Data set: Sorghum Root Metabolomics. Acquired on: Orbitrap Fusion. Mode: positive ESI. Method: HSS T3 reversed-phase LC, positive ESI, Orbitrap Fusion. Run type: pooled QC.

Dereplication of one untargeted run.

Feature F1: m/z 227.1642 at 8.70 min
81.0694 <284> C6H9+
83.0487 <251> C5H7O+
93.0694 <557> C7H9+
95.0850 <414> C7H11+
107.0850 <999> C8H11+
109.1007 <294> C8H13+
121.0644 <226> C8H9O+
121.1007 <838> C9H13+
123.0800 <442> C8H11O+
131.0852 <430> C10H11+ (C3H12O3 lost)
133.1007 <438> C10H13+ (C3H10O3 lost)
149.0956 <520> C10H13O+ (C3H10O2 lost)
149.1321 <310> C11H17+ (C2H6O3 lost)
151.1114 <500> C10H15O+ (C3H8O2 lost)
Call: C13H23O3+; most likely C13H22O3 as [M+H]+. No structure assigned.

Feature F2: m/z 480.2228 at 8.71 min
93.0331 <117> C6H5O+
106.0408 <75>
121.0644 <150> C8H9O+
125.0594 <142> C7H9O2+
149.0594 <698> C9H9O2+
151.0748 <61> C9H11O2+
153.0907 <303> C9H13O2+
163.0384 <50> C9H7O3+
167.0700 <48> C9H11O3+
177.0544 <764> C10H9O3+
181.0857 <638> C10H13O3+
191.0694 <59> C11H11O3+
209.0806 <999> C11H13O4+
210.0891 <37>
Call: Ion formula C24H34NO9+; adduct and structure open.

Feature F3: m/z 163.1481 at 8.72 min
81.0695 <165> C6H9+ (C6H10 lost)
89.0382 <147>
91.0538 <264> C7H7+ (C5H12 lost)
93.0694 <419> C7H9+ (C5H10 lost)
95.0489 <95>
95.0852 <157> C7H11+ (C5H8 lost)
103.0537 <361>
105.0694 <222> C8H9+ (C4H10 lost)
107.0850 <999> C8H11+ (C4H8 lost)
109.0642 <115>
116.9655 <182>
121.1007 <289> C9H13+ (C3H6 lost)
131.0486 <119>
135.1167 <87> C10H15+ (C2H4 lost)
Call: Ion formula C12H19+; adduct and structure open.

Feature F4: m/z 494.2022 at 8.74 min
121.0647 <47> C8H9O+
149.0597 <192> C9H9O2+
153.0911 <66> C9H13O2+
163.0390 <93> C9H7O3+
167.0704 <75> C9H11O3+
177.0547 <239> C10H9O3+
181.0859 <163> C10H13O3+
182.0938 <85>
191.0703 <63> C11H11O3+
192.0781 <107> C11H12O3+•
195.0652 <81> C10H11O4+
209.0809 <251> C11H13O4+
210.0887 <113> C11H14O4+•
223.0602 <999> C11H11O5+
Call: C24H32NO10+; most likely C24H28O10 as [M+NH4]+. No structure assigned.
Candidates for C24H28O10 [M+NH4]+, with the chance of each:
  0.08 COc1cc(C(=O)C(COC(C)=O)Oc2c(OC)cc(C)cc2OC)cc(OC)c1OC(C)=O
  0.04 COc1cc(C(OC(C)=O)C(C)Oc2c(OC)cc(C=CC(=O)O)cc2OC)cc(OC)c1O (in silico)
  0.88 other

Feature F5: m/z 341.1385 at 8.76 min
137.0592 <999> C8H9O2+
161.0593 <140> C10H9O2+
175.0749 <424> C11H11O2+
187.0749 <289> C12H11O2+
203.0851 <128> C16H11+
219.0800 <259> C16H11O+
231.0801 <208> C17H11O+
247.0753 <147> C17H11O2+ (C3H10O3 lost)
248.0828 <160> C17H12O2+•
251.1065 <468> C17H15O2+ (C3H6O3 lost)
263.1066 <190> C18H15O2+ (C2H6O3 lost)
279.1012 <191> C18H15O3+ (C2H6O2 lost)
291.1010 <248> C19H15O3+ (CH6O2 lost)
296.1031 <134> C18H16O4+•
Call: Ion formula C20H21O5+; adduct and structure open.

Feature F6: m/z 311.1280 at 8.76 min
107.0485 <93> C7H7O+
137.0592 <656> C8H9O2+
187.0751 <190> C12H11O2+
191.0851 <414> C15H11+
218.0725 <133> C16H10O+•
219.0803 <939> C16H11O+ (C3H8O3 lost)
236.0830 <213> C16H12O2+•
247.0752 <287> C17H11O2+ (C2H8O2 lost)
251.1067 <999> C17H15O2+ (C2H4O2 lost)
264.0781 <136> C17H12O3+•
279.1021 <201>
281.0811 <151>
296.1048 <141>
311.1286 <100> C19H19O4+ (precursor)
Call: Ion formula C19H19O4+; adduct and structure open.

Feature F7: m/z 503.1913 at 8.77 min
137.0592 <999> C8H9O2+
161.0593 <249> C10H9O2+
175.0750 <460> C11H11O2+
187.0750 <193> C12H11O2+
199.0749 <139> C13H11O2+
219.0800 <137> C16H11O+
247.0750 <124> C17H11O2+
251.1064 <541> C17H15O2+
263.1071 <100>
279.1016 <422> C18H15O3+
291.1015 <328> C19H15O3+
292.1092 <138> C19H16O3+•
311.1279 <292>
323.1277 <127>
Call: Ion formula C26H31O10+; adduct and structure open.

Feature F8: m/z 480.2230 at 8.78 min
93.0334 <116> C6H5O+
106.0413 <66>
121.0648 <168> C8H9O+
125.0597 <99> C7H9O2+
149.0598 <688> C9H9O2+
151.0755 <37>
153.0912 <266> C9H13O2+
163.0393 <34>
167.0705 <50> C9H11O3+
177.0549 <779> C10H9O3+
181.0861 <649> C10H13O3+
191.0705 <61> C11H11O3+
209.0811 <999> C11H13O4+
210.0888 <36>
Call: C24H34NO9+; most likely C24H30O9 as [M+NH4]+. No structure assigned.

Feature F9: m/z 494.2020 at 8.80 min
147.0433 <212> C9H7O2+
149.0592 <248> C9H9O2+
153.0911 <119> C9H13O2+
163.0385 <134> C9H7O3+
167.0708 <93>
177.0544 <310> C10H9O3+
181.0858 <246> C10H13O3+
191.0694 <81> C11H11O3+
195.0651 <70> C10H11O4+
209.0812 <350>
210.0881 <124> C11H14O4+•
223.0392 <67>
223.0598 <999> C11H11O5+
236.8060 <65>
Call: C24H32NO10+; most likely C24H28O10 as [M+NH4]+. No structure assigned.
Candidates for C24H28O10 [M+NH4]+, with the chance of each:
  0.08 COc1cc(C(=O)C(COC(C)=O)Oc2c(OC)cc(C)cc2OC)cc(OC)c1OC(C)=O
  0.04 COc1cc(C(OC(C)=O)C(C)Oc2c(OC)cc(C=CC(=O)O)cc2OC)cc(OC)c1O (in silico)
  0.88 other

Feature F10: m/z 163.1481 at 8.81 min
80.9447 <97>
81.0694 <165> C6H9+ (C6H10 lost)
89.0381 <172>
91.0537 <349> C7H7+ (C5H12 lost)
93.0693 <445> C7H9+ (C5H10 lost)
95.0489 <141>
95.0850 <222> C7H11+ (C5H8 lost)
103.0537 <970>
105.0690 <228> C8H9+ (C4H10 lost)
107.0850 <999> C8H11+ (C4H8 lost)
109.0643 <102>
116.9656 <572>
121.1007 <274> C9H13+ (C3H6 lost)
131.0487 <285>
Call: Ion formula C12H19+; adduct and structure open.

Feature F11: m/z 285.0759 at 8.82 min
137.0228 <15> C7H5O3+
225.0910 <12>
242.0571 <158> C14H10O4+•
267.0651 <31> C16H11O4+ (H2O lost)
270.0523 <212> C15H10O5+•
285.0756 <999> C16H13O5+ (precursor)
Call: Ion formula C16H13O5+; adduct and structure open. Possibly formed in the source.

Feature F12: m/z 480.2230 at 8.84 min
93.0332 <85> C6H5O+
106.0406 <77>
121.0641 <156> C8H9O+
125.0591 <99> C7H9O2+
149.0592 <684> C9H9O2+
151.0381 <53> C8H7O3+
153.0905 <200> C9H13O2+
153.1815 <44>
163.0222 <67>
177.0542 <754> C10H9O3+
181.0856 <675> C10H13O3+
209.0804 <999> C11H13O4+
277.3474 <51>
288.2723 <51>
Call: C24H34NO9+; most likely C24H30O9 as [M+NH4]+. No structure assigned.

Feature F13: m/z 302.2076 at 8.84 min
86.0960 <999> C5H12N+
132.1017 <37>
143.1175 <662> C7H15N2O+
Call: C14H28N3O4+; most likely C14H27N3O4 as [M+H]+. No structure assigned.
Candidates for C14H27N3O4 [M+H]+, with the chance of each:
  0.17 Gly-Ile-Ile, CCC(C)C(NC(=O)C(NC(=O)CN)C(C)CC)C(=O)O
  0.05 Gly-Leu-Ile, CCC(C)C(NC(=O)C(CC(C)C)NC(=O)CN)C(=O)O
  0.04 Gly-Ile-Leu, CCC(C)C(NC(=O)CN)C(=O)NC(CC(C)C)C(=O)O
  0.74 other

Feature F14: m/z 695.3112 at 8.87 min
85.0279 <185> C4H5O2+
99.0434 <124> C5H7O2+
103.0385 <176> C4H7O3+
109.0280 <166> C6H5O2+
127.0385 <999> C6H7O3+
145.0493 <149> C6H9O4+
149.0957 <400> C10H13O+
163.1479 <194> C12H19+
173.1316 <167> C13H17+
187.0598 <190> C8H11O5+
191.1429 <562> C13H19O+
209.1534 <397> C13H21O2+
271.0812 <173> C12H15O7+
285.0755 <151> C16H13O5+
Call: C31H51O17+; most likely C31H50O17 as [M+H]+. No structure assigned. Class: Saccharolipids.

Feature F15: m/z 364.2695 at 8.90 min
81.0694 <266> C6H9+
84.0440 <632> C4H6NO+
86.0596 <300> C4H8NO+
95.0851 <506> C7H11+
109.1007 <475> C8H13+
121.1008 <362> C9H13+
135.1164 <349> C10H15+
171.1491 <263>
246.2215 <208> C17H28N+
264.2321 <455> C17H30NO+
274.2167 <730>
292.2271 <999> C18H30NO2+ (H8O4 lost)
310.2378 <440>
328.2477 <351> C18H34NO4+ (2 H2O lost)
Call: C18H38NO6+; most likely C18H37NO6 as [M+H]+. No structure assigned.
Candidates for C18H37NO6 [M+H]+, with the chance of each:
  0.23 OCCCC(O)CCCCCCCCC(O)C1NC(CO)C(O)C1O
  0.06 OCCCCC(O)CCCCCCCC(O)C1NC(CO)C(O)C1O (in silico)
  0.04 OCCCC(O)C(O)CCCCCCCCC1NC(CO)C(O)C1O
  0.67 other

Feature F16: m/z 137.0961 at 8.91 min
81.0696 <140> C6H9+ (C3H4O lost)
91.0538 <345> C7H7+ (C2H6O lost)
94.0409 <519> C6H6O+•
94.0772 <57>
95.0486 <152> C6H7O+ (C3H6 lost)
107.0487 <582> C7H7O+ (C2H6 lost)
109.0647 <117> C7H9O+ (C2H4 lost)
109.1010 <101> C8H13+ (CO lost)
117.0691 <77>
119.0853 <113> C9H11+ (H2O lost)
121.0644 <150> C8H9O+ (CH4 lost)
122.0358 <413>
122.0721 <999> C8H10O+•
137.0958 <160> C9H13O+ (precursor)
Call: Ion formula C9H13O+; adduct and structure open. Possibly formed in the source.

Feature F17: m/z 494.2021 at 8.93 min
149.0595 <178> C9H9O2+
153.0906 <49> C9H13O2+
163.0387 <86> C9H7O3+
167.0702 <54> C9H11O3+
177.0545 <257> C10H9O3+
179.0704 <47> C10H11O3+
181.0857 <153> C10H13O3+
182.0937 <50>
191.0700 <81> C11H11O3+
192.0780 <108> C11H12O3+•
195.0651 <56> C10H11O4+
209.0808 <251> C11H13O4+
210.0911 <129> C14H12NO+
223.0600 <999> C11H11O5+
Call: C24H32NO10+; most likely C24H28O10 as [M+NH4]+. No structure assigned.
Candidates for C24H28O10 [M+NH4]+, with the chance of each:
  0.08 COc1cc(C(=O)C(COC(C)=O)Oc2c(OC)cc(C)cc2OC)cc(OC)c1OC(C)=O
  0.04 COc1cc(C(OC(C)=O)C(C)Oc2c(OC)cc(C=CC(=O)O)cc2OC)cc(OC)c1O (in silico)
  0.88 other

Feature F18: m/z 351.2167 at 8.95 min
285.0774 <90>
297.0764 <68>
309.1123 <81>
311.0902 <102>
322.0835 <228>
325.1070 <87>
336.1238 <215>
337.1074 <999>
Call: No confident match or formula.

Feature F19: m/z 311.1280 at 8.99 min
107.0487 <136> C7H7O+
137.0592 <600> C8H9O2+
159.0804 <130> C11H11O+
187.0752 <151> C12H11O2+
191.0852 <474> C15H11+
218.0723 <140> C16H10O+•
219.0801 <804> C16H11O+ (C3H8O3 lost)
236.0831 <229> C16H12O2+•
247.0747 <355> C17H11O2+ (C2H8O2 lost)
251.1066 <999> C17H15O2+ (C2H4O2 lost)
264.0790 <140>
279.1017 <170>
281.0802 <213> C17H13O4+ (C2H6 lost)
296.1045 <162>
Call: Ion formula C19H19O4+; adduct and structure open.

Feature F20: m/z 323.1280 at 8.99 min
121.0279 <39>
151.0387 <43> C8H7O3+
260.0784 <33>
264.1089 <39>
267.0649 <43> C16H11O4+ (C4H8 lost)
279.0680 <36>
279.0997 <46> C18H15O3+ (C2H4O lost)
280.0676 <48>
281.0787 <49>
292.0714 <34>
292.1063 <45>
295.0962 <96> C18H15O4+ (C2H4 lost)
306.1118 <145>
307.0963 <999> C19H15O4+ (CH4 lost)
Call: Ion formula C20H19O4+; adduct and structure open.

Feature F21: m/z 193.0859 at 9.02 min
91.0538 <354> C7H7+
93.0695 <180> C7H9+
95.0486 <331> C6H7O+ (C5H6O2 lost)
103.0537 <98> C8H7+ (C3H6O3 lost)
105.0442 <76>
105.0694 <640> C8H9+ (C3H4O3 lost)
115.0537 <133> C9H7+ (C2H6O3 lost)
118.0408 <64>
119.0850 <91> C9H11+ (C2H2O3 lost)
121.0643 <999> C8H9O+ (C3H4O2 lost)
133.0642 <292> C9H9O+ (C2H4O2 lost)
133.1007 <438>
149.0592 <493> C9H9O2+ (C2H4O lost)
161.0595 <46> C10H9O2+ (CH4O lost)
Call: Ion formula C11H13O3+; adduct and structure open.

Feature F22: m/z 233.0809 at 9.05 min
128.0616 <161> C10H8+•
129.0694 <542> C10H9+
144.0566 <111> C10H8O+•
146.0722 <112> C10H10O+•
155.0486 <230> C11H7O+ (C2H6O3 lost)
157.0644 <134> C11H9O+ (C2H4O3 lost)
158.0723 <168> C11H10O+•
172.0515 <243> C11H8O2+•
173.0593 <123> C11H9O2+ (C2H4O2 lost)
174.0671 <999> C11H10O2+•
175.0750 <150> C11H11O2+ (C2H2O2 lost)
187.0750 <688> C12H11O2+ (CH2O2 lost)
189.0905 <136> C12H13O2+ (CO2 lost)
215.0700 <133> C13H11O3+ (H2O lost)
Call: C13H13O4+; most likely C13H12O4 as [M+H]+. No structure assigned.

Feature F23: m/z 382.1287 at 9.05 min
121.0280 <193> C7H5O2+
255.0633 <67>
267.0649 <334> C16H11O4+
281.0807 <569> C17H13O4+
291.1007 <135> C19H15O3+ (C2H5NO3 lost)
293.0805 <999> C18H13O4+ (C3H7NO2 lost)
293.1173 <295>
318.1109 <102> C20H16NO3+ (CH2O2 + H2O lost)
320.1282 <496>
321.1113 <129> C20H17O4+ (CH3NO2 lost)
336.1227 <223> C20H18NO4+ (CH2O2 lost)
337.1073 <893>
338.1391 <152>
382.1289 <552> C21H20NO6+ (precursor)
Call: Ion formula C21H20NO6+; adduct and structure open.

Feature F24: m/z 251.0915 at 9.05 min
129.0694 <375> C10H9+
131.0851 <92> C10H11+
155.0486 <164> C11H7O+ (C2H8O4 lost)
157.0644 <114> C11H9O+ (C2H6O4 lost)
158.0723 <133> C11H10O+•
160.0517 <88>
172.0515 <97>
173.0595 <97> C11H9O2+ (C2H6O3 lost)
174.0672 <999> C11H10O2+•
175.0751 <305> C11H11O2+ (C2H4O3 lost)
187.0751 <744> C12H11O2+ (CH2O2 + H2O lost)
189.0907 <304> C12H13O2+ (CH2O3 lost)
205.0493 <117> C11H9O4+ (C2H6O lost)
215.0701 <248> C13H11O3+ (2 H2O lost)
Call: C13H15O5+; most likely C13H14O5 as [M+H]+. No structure assigned.

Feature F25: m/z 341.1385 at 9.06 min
137.0593 <999> C8H9O2+
161.0595 <125> C10H9O2+
175.0750 <506> C11H11O2+
187.0750 <116> C12H11O2+
191.0854 <89> C15H11+
219.0803 <263> C16H11O+
231.0801 <132> C17H11O+
247.0751 <147> C17H11O2+ (C3H10O3 lost)
248.0824 <83>
251.1066 <519> C17H15O2+ (C3H6O3 lost)
259.0751 <98> C18H11O2+ (C2H10O3 lost)
263.1066 <94> C18H15O2+ (C2H6O3 lost)
279.1016 <141> C18H15O3+ (C2H6O2 lost)
291.1016 <101> C19H15O3+ (CH6O2 lost)
Call: Ion formula C20H21O5+; adduct and structure open.

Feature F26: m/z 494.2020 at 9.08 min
147.0435 <542> C9H7O2+
149.0598 <125> C9H9O2+
153.0895 <45> C9H13O2+
159.0443 <60> C10H7O2+
161.0594 <52> C10H9O2+
177.0542 <999> C10H9O3+
191.0696 <60> C11H11O3+
201.0536 <66> C12H9O3+
209.0806 <203> C11H13O4+
210.0949 <75>
223.0597 <596> C11H11O5+
415.0477 <47>
Call: C24H32NO10+; most likely C24H28O10 as [M+NH4]+. No structure assigned.

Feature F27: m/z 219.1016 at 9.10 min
129.0695 <415> C10H9+ (C3H6O3 lost)
131.0853 <309> C10H11+ (C3H4O3 lost)
141.0696 <334> C11H9+ (C2H6O3 lost)
145.0646 <79> C10H9O+ (C3H6O2 lost)
157.0648 <164> C11H9O+ (C2H6O2 lost)
158.0725 <286> C11H10O+•
159.0803 <134> C11H11O+ (C2H4O2 lost)
169.0645 <102> C12H9O+ (CH6O2 lost)
173.0596 <82> C11H9O2+ (C2H6O lost)
174.0675 <999> C11H10O2+•
175.0755 <83> C11H11O2+ (C2H4O lost)
186.0676 <229> C12H10O2+•
189.0911 <301> C12H13O2+ (CH2O lost)
201.0911 <183> C13H13O2+ (H2O lost)
Call: Ion formula C13H15O3+; adduct and structure open. Possibly formed in the source.

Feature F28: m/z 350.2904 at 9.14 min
81.0693 <211> C6H9+
95.0849 <261> C7H11+
107.0848 <128> C8H11+
109.1006 <165> C8H13+
121.1006 <134> C9H13+
123.1162 <96> C9H15+
135.1163 <114> C10H15+
248.2370 <184> C17H30N+
260.2372 <449> C18H30N+ (H10O5 lost)
266.2482 <165>
278.2477 <999> C18H32NO+ (H8O4 lost)
296.2582 <765> C18H34NO2+ (3 H2O lost)
314.2686 <312> C18H36NO3+ (2 H2O lost)
332.2795 <192>
Call: Ion formula C18H40NO5+; adduct and structure open.

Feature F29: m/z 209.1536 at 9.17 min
81.0694 <247> C6H9+
91.0536 <302> C7H7+
93.0694 <412> C7H9+
95.0486 <219> C6H7O+
105.0693 <287> C8H9+
106.0407 <239> C7H6O+•
107.0849 <719> C8H11+
109.1007 <230> C8H13+
121.0642 <295> C8H9O+ (C5H12O lost)
121.1007 <450> C9H13+ (C4H8O2 lost)
123.0800 <243> C8H11O+ (C5H10O lost)
133.1008 <278> C10H13+ (C3H8O2 lost)
149.0956 <999> C10H13O+ (C3H8O lost)
151.1113 <482> C10H15O+ (C3H6O lost)
Call: Ion formula C13H21O2+; adduct and structure open.

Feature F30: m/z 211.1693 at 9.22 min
81.0695 <238> C6H9+
93.0694 <170> C7H9+
95.0850 <416> C7H11+
105.0695 <128> C8H9+
107.0850 <409> C8H11+
109.0643 <193> C7H9O+
109.1006 <999> C8H13+
119.0849 <282>
123.0800 <189> C8H11O+ (C5H12O lost)
123.1162 <145> C9H15+ (C4H8O2 lost)
133.1006 <231> C10H13+ (C3H10O2 lost)
135.1163 <500> C10H15+ (C3H8O2 lost)
137.0956 <156> C9H13O+ (C4H10O lost)
151.1113 <157> C10H15O+ (C3H8O lost)
Call: Ion formula C13H23O2+; adduct and structure open.

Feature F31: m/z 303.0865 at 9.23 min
91.0537 <247> C7H7+
121.0279 <999> C7H5O2+
128.0615 <341> C10H8+•
129.0694 <393> C10H9+
141.0696 <129> C11H9+
143.0850 <727> C11H11+
153.0178 <306> C7H5O4+
153.0693 <339> C12H9+
169.0641 <251> C12H9O+
171.0797 <333> C12H11O+
177.0541 <192> C10H9O3+
181.0644 <401> C13H9O+
197.0594 <417> C13H9O2+
199.0749 <254> C13H11O2+
Call: C16H15O6+; most likely C16H14O6 as [M+H]+. No structure assigned.

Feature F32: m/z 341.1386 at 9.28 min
137.0593 <999> C8H9O2+
161.0592 <168> C10H9O2+
175.0750 <361> C11H11O2+
187.0755 <200> C12H11O2+
219.0803 <317> C16H11O+
231.0811 <147>
247.0744 <127> C17H11O2+ (C3H10O3 lost)
248.0820 <119> C17H12O2+•
251.1071 <391>
259.0753 <117> C18H11O2+ (C2H10O3 lost)
263.1075 <114>
265.0853 <161> C17H13O3+ (C3H8O2 lost)
279.1006 <123> C18H15O3+ (C2H6O2 lost)
291.1005 <185> C19H15O3+ (CH6O2 lost)
Call: Ion formula C20H21O5+; adduct and structure open.
Candidates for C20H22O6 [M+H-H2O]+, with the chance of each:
  0.09 Dehydrodiconiferyl alcohol, COc1cc(C2Oc3c(OC)cc(C=CCO)cc3C2CO)ccc1O
  0.03 COc1cc(C2Oc3cc(C=CCO)cc(OC)c3C2CO)ccc1O
  0.88 other

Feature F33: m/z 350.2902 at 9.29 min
81.0695 <207> C6H9+
86.0960 <472> C5H12N+
95.0851 <261> C7H11+
109.1006 <182> C8H13+
120.0803 <212> C8H10N+
121.1006 <136> C9H13+
135.1164 <140> C10H15+
157.1331 <277>
248.2369 <177> C17H30N+
260.2369 <284> C18H30N+ (H10O5 lost)
266.2478 <155> C17H32NO+ (CH8O4 lost)
278.2477 <999> C18H32NO+ (H8O4 lost)
296.2582 <646> C18H34NO2+ (3 H2O lost)
314.2689 <227> C18H36NO3+ (2 H2O lost)
Call: Ion formula C18H40NO5+; adduct and structure open.
